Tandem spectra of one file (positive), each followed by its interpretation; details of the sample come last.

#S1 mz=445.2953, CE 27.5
55.0551|155 [C4H7+];67.0551|395 [C5H7+];69.0707|168 [C5H9+];79.0550|374 [C6H7+];81.0706|375 [C6H9+]
83.0863|88 [C6H11+];91.0548|496 [C7H7+];93.0705|343 [C7H9+];95.0861|244 [C7H11+];105.0704|488 [C8H9+]
107.0861|156 [C8H11+];109.1017|108 [C8H13+];117.0702|242 [C9H9+];119.0859|263 [C9H11+];121.1015|97 [C9H13+]
129.0701|179 [C10H9+];131.0857|389 [C10H11+];133.1012|141 [C10H13+];143.0857|185 [C11H11+];145.1013|219 [C11H13+]
157.1015|110 [C12H13+];159.1172|103 [C12H15+];169.1015|110 [C13H13+];171.1177|84 [C13H15+];353.2476|205 [C24H33O2+ (loss of C3H8O3)]
371.2587|200 [C24H35O3+ (loss of C3H6O2)];389.2681|200 [C24H37O4+ (loss of C3H4O)];445.2958|999 [C27H41O5+ (precursor)]
Annotation: Ion formula C27H41O5+; adduct and structure open. Confidence 0.99.

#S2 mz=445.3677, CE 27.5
55.0552|106 [C4H7+];57.0708|66 [C4H9+];67.0551|59 [C5H7+];69.0707|169 [C5H9+];81.0706|80 [C6H9+]
83.0863|122 [C6H11+];95.0862|53 [C7H11+];97.1016|46 [C7H13+];109.1014|68 [C8H13+];119.0860|43 [C9H11+]
137.0962|103 [C9H13O+];149.0960|93 [C10H13O+];163.1121|62 [C11H15O+];165.0912|999 [C10H13O2+];177.0914|49 [C11H13O2+]
191.1070|62 [C12H15O2+];203.1070|70 [C13H15O2+];205.1223|93 [C13H17O2+];427.3582|72 [C29H47O2+ (loss of H2O)]
Annotation: Ion formula C29H49O3+; adduct and structure open. Likely class: Prenol lipids. Confidence 1.00.

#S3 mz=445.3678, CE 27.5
55.0551|98 [C4H7+];67.0550|40 [C5H7+];69.0707|175 [C5H9+];81.0706|83 [C6H9+];83.0863|80 [C6H11+]
95.0860|64 [C7H11+];97.1018|43 [C7H13+];109.1017|63 [C8H13+];137.0962|87 [C9H13O+];149.0963|95 [C10H13O+]
163.1119|100;165.0912|999 [C10H13O2+];177.0914|54;191.1070|58;203.1069|52
205.1226|74;427.3577|44;445.3662|54 [C29H49O3+ (precursor)]
Annotation: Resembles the [M+H]+ spectrum of alpha-TOCHOPHERYL ACETATE (CC(=O)Oc1c(C)c(C)c2c(c1C)CCC(C)(CCCC(C)CCCC(C)CCCC(C)C)O2, m/z 473.3989); the precursor differs by -C2H4. So [M+H]+ of C29H48O3. Treat the relationship as a lead only.

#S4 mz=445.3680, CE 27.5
55.0552|217 [C4H7+];57.0708|528 [C4H9+];69.0707|433 [C5H9+];71.0864|404 [C5H11+];81.0706|295 [C6H9+]
83.0134|149 [C4H3O2+];83.0862|302 [C6H11+];85.1018|194 [C6H13+];95.0861|243 [C7H11+];97.1017|228 [C7H13+]
109.0652|517 [C7H9O+];109.1017|167 [C8H13+];137.0599|999 [C8H9O2+];139.0756|166 [C8H11O2+];149.0963|154 [C10H13O+]
151.0756|358 [C9H11O2+];161.0961|148 [C11H13O+];165.0911|318 [C10H13O2+];175.1119|164 [C12H15O+];177.0909|207 [C11H13O2+]
189.1278|180 [C13H17O+];193.1224|162 [C12H17O2+];385.3470|331 [C27H45O+ (loss of C2H4O2)];399.3620|254 [C28H47O+ (loss of CH2O2)];403.3569|232 [C27H47O2+ (loss of C2H2O)]
417.3729|470 [C28H49O2+ (loss of CO)];427.3557|174;445.3686|210 [C29H49O3+ (precursor)]
Annotation: Ion formula C29H49O3+; adduct and structure open. Likely class: Prenol lipids. Confidence 0.96.
Structure candidates for C29H48O3 [M+H]+, most likely first: 0.08 Cc1c(OC=O)cc2c(c1C)OC(C)(CCCC(C)CCCC(C)CCCC(C)C)CC2; 0.05 Cc1cc2c(c(C)c1OC=O)CCC(C)(CCCC(C)CCCC(C)CCCC(C)C)O2; 0.04 CC(=O)Oc1cc(C)c2c(c1)CCC(C)(CCCC(C)CCCC(C)CCCC(C)C)O2; 0.04 Cc1c(C)c2c(c(C=O)c1O)CCC(C)(CCCC(C)CCCC(C)CCCC(C)C)O2; 0.79 something else

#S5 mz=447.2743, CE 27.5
55.0552|449 [C4H7+];67.0551|752 [C5H7+];79.0550|824 [C6H7+];81.0343|796 [C5H5O+];81.0706|547 [C6H9+]
83.0863|231 [C6H11+];91.0549|606 [C7H7+];93.0705|639 [C7H9+];95.0498|514 [C6H7O+];95.0862|249 [C7H11+]
97.1016|199 [C7H13+];105.0705|353 [C8H9+];107.0496|164 [C7H7O+];107.0860|388 [C8H11+];117.0703|263 [C9H9+]
119.0859|336 [C9H11+];121.1014|177 [C9H13+];129.0703|242 [C10H9+];131.0858|224 [C10H11+];135.1170|326 [C10H15+]
143.0854|158 [C11H11+];145.0648|192 [C10H9O+];145.1012|191 [C11H13+];193.1225|293 [C12H17O2+];337.2161|211 [C23H29O2+ (loss of C3H10O4)]
355.2270|373 [C23H31O3+ (loss of C3H8O3)];429.2626|296;447.2728|999 [C26H39O6+ (precursor)]
Annotation: Ion formula C26H39O6+; adduct and structure open. Confidence 0.99.

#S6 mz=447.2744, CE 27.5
55.0552|335 [C4H7+];67.0551|696 [C5H7+];69.0707|215 [C5H9+];79.0550|712 [C6H7+];81.0342|980 [C5H5O+]
81.0706|486 [C6H9+];83.0498|135 [C5H7O+];83.0862|280 [C6H11+];91.0548|491 [C7H7+];93.0705|640 [C7H9+]
95.0497|450 [C6H7O+];95.0861|238 [C7H11+];97.0653|156 [C6H9O+];97.1017|190 [C7H13+];105.0704|386 [C8H9+]
107.0496|152 [C7H7O+];107.0860|402 [C8H11+];117.0702|167 [C9H9+];119.0859|283 [C9H11+];121.1016|143 [C9H13+]
129.0703|185 [C10H9+];131.0859|220 [C10H11+];135.1169|450 [C10H15+];145.1013|191 [C11H13+];151.0754|201 [C9H11O2+]
193.1225|353 [C12H17O2+];355.2267|198 [C23H31O3+ (loss of C3H8O3)];447.2743|999 [C26H39O6+ (precursor)]
Annotation: Ion formula C26H39O6+; adduct and structure open. Confidence 0.99.

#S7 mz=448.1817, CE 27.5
154.0864|999 [C8H12NO2+]
Annotation: Ion formula C19H30NO11+; adduct and structure open. Confidence 0.99.

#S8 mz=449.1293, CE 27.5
69.0345|46 [C4H5O+];81.0342|66 [C5H5O+];85.0291|135 [C4H5O2+];97.0290|363 [C5H5O2+];99.0446|119 [C5H7O2+]
103.0396|113 [C4H7O3+];109.0288|63 [C6H5O2+];125.0237|999 [C6H5O3+];127.0393|247 [C6H7O3+];143.0341|962 [C6H7O4+]
145.0289|46 [C9H5O2+];145.0499|89 [C6H9O4+];153.0184|80 [C7H5O4+];177.0548|45 [C10H9O3+]
Annotation: Ion C18H25O13+, likely [M+H]+ of C18H24O13; structure open. Likely class: Saccharolipids. Confidence 0.99.
Structure candidates for C18H24O13 [M+H]+, most likely first: 0.16 CC(O)(CC(=O)O)CC(=O)OCC1OC(Oc2c(CO)occc2=O)C(O)C(O)C1O (in silico); 0.84 something else

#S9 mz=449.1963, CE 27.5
55.0552|54 [C4H7+];67.0551|123 [C5H7+];79.0550|107 [C6H7+];81.0706|115 [C6H9+];91.0548|117 [C7H7+]
93.0705|129 [C7H9+];95.0861|69 [C7H11+];105.0705|77 [C8H9+];107.0860|70 [C8H11+];111.0444|67 [C6H7O2+]
117.0703|45 [C9H9+];119.0858|57 [C9H11+];123.0444|73 [C7H7O2+];139.0391|999 [C7H7O3+];161.0597|56 [C10H9O2+]
163.0392|528 [C9H7O3+];175.0753|51 [C11H11O2+];187.0758|43 [C12H11O2+];189.0910|75 [C12H13O2+];201.0910|70 [C13H13O2+]
282.0523|42;293.1548|58 [C20H21O2+ (loss of C7H8O4)];295.0606|61 [C17H11O5+ (loss of C10H18O)];313.1072|128 [C18H17O5+ (loss of C9H12O)];431.1851|63 [C27H27O5+ (loss of H2O)]
449.1968|100 [C27H29O6+ (precursor)]
Annotation: Ion formula C27H29O6+; adduct and structure open. Confidence 0.95.

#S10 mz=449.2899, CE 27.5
55.0551|290 [C4H7+];57.0345|137 [C3H5O+];67.0551|999 [C5H7+];69.0707|303 [C5H9+];79.0550|835 [C6H7+]
81.0341|105 [C5H5O+];81.0706|977 [C6H9+];83.0497|171 [C5H7O+];83.0862|141 [C6H11+];91.0548|452 [C7H7+]
93.0705|961 [C7H9+];95.0496|125 [C6H7O+];95.0861|233 [C7H11+];97.0653|207 [C6H9O+];105.0704|123 [C8H9+]
107.0860|562 [C8H11+];117.0704|124 [C9H9+];119.0861|115 [C9H11+];121.1015|212 [C9H13+];131.0859|112 [C10H11+]
133.1012|116 [C10H13+];135.1170|612 [C10H15+];145.1014|107 [C11H13+];149.1326|291 [C11H17+];159.1171|128 [C12H15+]
181.1224|102 [C11H17O2+];195.1380|112 [C12H19O2+];449.2900|775 [C26H41O6+ (precursor)]
Annotation: Ion formula C26H41O6+; adduct and structure open. Confidence 0.99.

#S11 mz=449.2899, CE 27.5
53.0395|100 [C4H5+];55.0551|312 [C4H7+];57.0344|158 [C3H5O+];67.0551|999 [C5H7+];69.0707|313 [C5H9+]
79.0549|797 [C6H7+];81.0706|955 [C6H9+];83.0499|152 [C5H7O+];83.0862|176 [C6H11+];91.0549|428 [C7H7+]
93.0705|987 [C7H9+];95.0499|132 [C6H7O+];95.0861|278 [C7H11+];97.0653|213 [C6H9O+];97.1018|103 [C7H13+]
98.9847|106;105.0705|149 [C8H9+];107.0859|560 [C8H11+];117.0704|143 [C9H9+];119.0859|126 [C9H11+]
121.1014|235 [C9H13+];133.1012|113 [C10H13+];135.1169|596 [C10H15+];145.1013|107 [C11H13+];149.1326|360 [C11H17+]
155.0104|98;159.1168|124 [C12H15+];449.2910|704 [C26H41O6+ (precursor)]
Annotation: Ion formula C26H41O6+; adduct and structure open. Confidence 0.99.

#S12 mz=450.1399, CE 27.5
119.0493|45 [C8H7O+];123.0443|341 [C7H7O2+];135.0442|47 [C8H7O2+];139.0392|128 [C7H7O3+];147.0441|167 [C9H7O2+]
148.0605|42 [C5H10NO4+];151.0392|881 [C8H7O3+];161.0598|41 [C10H9O2+];163.0394|40 [C9H7O3+];165.0552|79 [C9H9O3+]
167.0702|51 [C9H11O3+];181.0498|55 [C9H9O4+];193.0499|54 [C10H9O4+];303.0865|999 [C16H15O6+ (loss of C5H9NO4)]
Annotation: Best ion formula, uncertain: C21H24NO10+. Confidence 0.52.

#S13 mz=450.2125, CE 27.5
91.0549|135 [C7H7+];93.0341|107 [C6H5O+];93.0704|56 [C7H9+];103.0546|44 [C8H7+];106.0417|228 [C7H6O+•]
119.0495|56 [C8H7O+];121.0651|243 [C8H9O+];125.0600|67 [C7H9O2+];134.0363|40;137.0598|82 [C8H9O2+]
147.0442|67 [C9H7O2+];149.0599|383 [C9H9O2+];153.0912|111 [C9H13O2+];177.0547|193 [C10H9O3+];181.0860|194 [C10H13O3+]
209.0810|999 [C11H13O4+]
Annotation: Ion C23H32NO8+, likely [M+NH4]+ of C23H28O8; structure open. Confidence 0.94.

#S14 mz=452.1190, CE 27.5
92.0501|70 [C6H6N+];136.0393|63 [C7H6NO2+];154.0500|999 [C7H8NO3+];280.0818|225 [C13H14NO6+ (loss of C7H8O5)];298.0920|43 [C13H16NO7+ (loss of C7H6O4)]
Annotation: Ion formula C20H22NO11+; adduct and structure open. Confidence 0.98.

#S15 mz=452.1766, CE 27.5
57.0342|238 [C3H5O+];69.0344|873 [C4H5O+];85.0291|710 [C4H5O2+];87.0449|612 [C4H7O2+];90.9483|122
97.0291|831 [C5H5O2+];109.0287|273 [C6H5O2+];115.0395|890 [C5H7O3+];117.0339|127 [C8H5O+];123.0443|240 [C7H7O2+]
133.0498|999 [C5H9O4+];136.0398|149;141.0547|325 [C7H9O3+];147.0441|184 [C9H7O2+];150.0766|177 [C5H12NO4+]
154.0500|436 [C7H8NO3+];163.0389|215 [C9H7O3+];165.0551|390 [C9H9O3+];166.0618|142 [C9H10O3+•];191.0684|121
237.0757|217 [C12H13O5+];280.0799|191;315.0107|158;351.9866|120;443.7387|116
Annotation: Ion formula C18H30NO12+; adduct and structure open. Confidence 1.00.

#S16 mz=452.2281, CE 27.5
91.0549|55 [C7H7+];105.0703|132 [C8H9+];118.0417|41;119.0493|69 [C8H7O+];133.0650|148 [C9H9O+]
137.0598|66 [C8H9O2+];147.0443|81 [C9H7O2+];150.0676|83;165.0913|95 [C10H13O2+];167.0708|64 [C9H11O3+]
179.0705|48 [C10H11O3+];193.0861|482 [C11H13O3+];211.0966|999 [C11H15O4+]
Annotation: Ion C23H34NO8+, likely [M+NH4]+ of C23H30O8; structure open. Confidence 0.97.

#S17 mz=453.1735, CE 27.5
55.0550|23 [C4H7+];70.0658|11;79.0550|11 [C6H7+];81.0706|16 [C6H9+];83.0109|11 [C2H4NaO2+]
91.0549|11 [C7H7+];95.0108|25 [C3H4NaO2+];96.0186|9;100.1127|29;107.0500|11 [C7H7O+]
113.0213|39 [C3H6NaO3+];123.0442|55 [C7H7O2+];139.0389|19 [C7H7O3+];147.0438|16 [C9H7O2+];151.0392|32 [C8H7O3+]
163.0391|14 [C9H7O3+];165.0548|10 [C9H9O3+];182.1542|15;185.0424|45 [C6H10NaO5+];201.0363|10 [C6H10NaO6+]
201.0526|15 [C10H10NaO3+];210.1491|16;216.0758|138 [C11H13NaO3+•];259.0787|19 [C9H16NaO7+ (loss of C11H14O3)];291.1563|64 [C15H24NaO4+ (loss of C5H6O6)]
303.0871|83;422.1526|11;453.1726|999 [C20H30NaO10+ (precursor)]
Annotation: Ion C20H30NaO10+, likely [M+Na]+ of C20H30O10; structure open. Confidence 0.97.
Structure candidates for C20H30O10 [M+Na]+, most likely first: 0.08 C=CCc1cc(OC)c(OC(CO)COC2OC(CO)C(O)C(O)C2O)c(OC)c1 (in silico); 0.04 COCC=Cc1ccc(OC(CO)COC2OC(CO)C(O)C(O)C2O)c(OC)c1; 0.88 something else

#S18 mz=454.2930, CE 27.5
57.0344|43 [C3H5O+];57.0708|225 [C4H9+];62.0610|215 [C2H8NO+];67.0551|64 [C5H7+];71.0864|158 [C5H11+]
81.0707|58 [C6H9+];83.0862|54 [C6H11+];85.1018|83 [C6H13+];95.0860|71 [C7H11+];98.9848|59 [H4O4P+]
109.1016|49 [C8H13+];155.0107|57 [C3H8O5P+];282.2794|120 [C18H36NO+ (loss of C3H9O6P)];313.2739|999 [C19H37O3+ (loss of C2H8NO4P)]
Annotation: [M+H]+ of LPE 16:0, C21H44NO7P (rule-based lipid annotation).

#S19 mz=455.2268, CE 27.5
293.1725|999 [C15H26NaO4+ (loss of C6H10O5)];455.2257|805 [C21H36NaO9+ (precursor)]
Annotation: Ion C21H36NaO9+, likely [M+Na]+ of C21H36O9; structure open. Confidence 0.96.

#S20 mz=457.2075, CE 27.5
67.0551|54 [C5H7+];69.0343|60 [C4H5O+];79.0550|71 [C6H7+];81.0343|40 [C5H5O+];81.0706|76 [C6H9+]
85.0293|60 [C4H5O2+];91.0551|93 [C7H7+];93.0705|71 [C7H9+];95.0498|52 [C6H7O+];95.0862|49 [C7H11+]
97.0290|44 [C5H5O2+];105.0706|100 [C8H9+];107.0861|214 [C8H11+];109.1017|51 [C8H13+];119.0856|56 [C9H11+]
121.1016|112 [C9H13+];122.0731|50;123.0444|112 [C7H7O2+];133.1015|999 [C10H13+];135.0805|94 [C9H11O+]
137.0964|493 [C9H13O+];139.0394|84 [C7H7O3+];149.1326|100 [C11H17+];173.1326|68 [C13H17+];191.1432|430 [C13H19O+]
209.1541|45 [C13H21O2+]
Annotation: Ion formula C22H33O10+; adduct and structure open. Likely class: Fatty Acyls. Confidence 0.98.

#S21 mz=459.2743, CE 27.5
55.0552|258 [C4H7+];67.0551|257 [C5H7+];79.0550|327 [C6H7+];81.0342|604 [C5H5O+];81.0706|258 [C6H9+]
83.0862|211 [C6H11+];91.0549|321 [C7H7+];93.0705|152 [C7H9+];95.0498|224 [C6H7O+];95.0861|126 [C7H11+]
97.1017|173 [C7H13+];105.0705|189 [C8H9+];107.0496|173 [C7H7O+];107.0861|165 [C8H11+];117.0704|111 [C9H9+]
119.0858|156 [C9H11+];121.0650|121 [C8H9O+];125.0964|109 [C8H13O+];129.0701|180 [C10H9+];131.0858|148 [C10H11+]
145.0650|225 [C10H9O+];157.1015|112 [C12H13+];193.1225|328 [C12H17O2+];273.1484|199 [C17H21O3+ (loss of C10H18O3)];349.2166|184 [C24H29O2+ (loss of C3H10O4)]
367.2271|419 [C24H31O3+ (loss of C3H8O3)];385.2378|346 [C24H33O4+ (loss of C3H6O2)];459.2745|999 [C27H39O6+ (precursor)]
Annotation: Ion formula C27H39O6+; adduct and structure open. Confidence 0.96.

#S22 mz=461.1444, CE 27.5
107.0496|880 [C7H7O+];193.0498|399 [C10H9O4+];299.0916|999 [C17H15O5+ (loss of C6H10O5)]
Annotation: Ion C23H25O10+, likely [M+H]+ of C23H24O10; structure open. Confidence 0.99.
Structure candidates for C23H24O10 [M+H]+, most likely first: 0.05 O=C1C=C(c2ccc(O)cc2OC2OC(CO)C(O)C(O)C2O)C(Cc2ccc(O)cc2)O1; 0.05 O=c1cc(CCc2ccc(O)cc2)oc2c(OC3OC(CO)C(O)C(O)C3O)ccc(O)c12 (in silico); 0.03 O=c1cc(CCc2ccc(O)cc2)oc2cc(OC3OC(CO)C(O)C(O)C3O)cc(O)c12; 0.87 something else

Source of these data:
Source given for the study: Saraca dives
MS platform: Q Exactive
Dataset: Reference metabolome of Saraca dives, several tissues, redundant spectra removed
